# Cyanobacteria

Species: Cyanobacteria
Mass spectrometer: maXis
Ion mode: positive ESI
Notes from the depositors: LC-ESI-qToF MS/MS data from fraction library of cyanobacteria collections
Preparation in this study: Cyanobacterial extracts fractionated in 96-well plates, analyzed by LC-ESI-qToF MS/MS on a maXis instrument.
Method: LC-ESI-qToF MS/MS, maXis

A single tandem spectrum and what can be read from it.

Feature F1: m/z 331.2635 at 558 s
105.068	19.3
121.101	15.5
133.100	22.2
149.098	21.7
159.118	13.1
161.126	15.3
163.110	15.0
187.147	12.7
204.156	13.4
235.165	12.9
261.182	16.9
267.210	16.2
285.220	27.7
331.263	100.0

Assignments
F1 (331.2635): Composition C22H35O2+; not identified further.
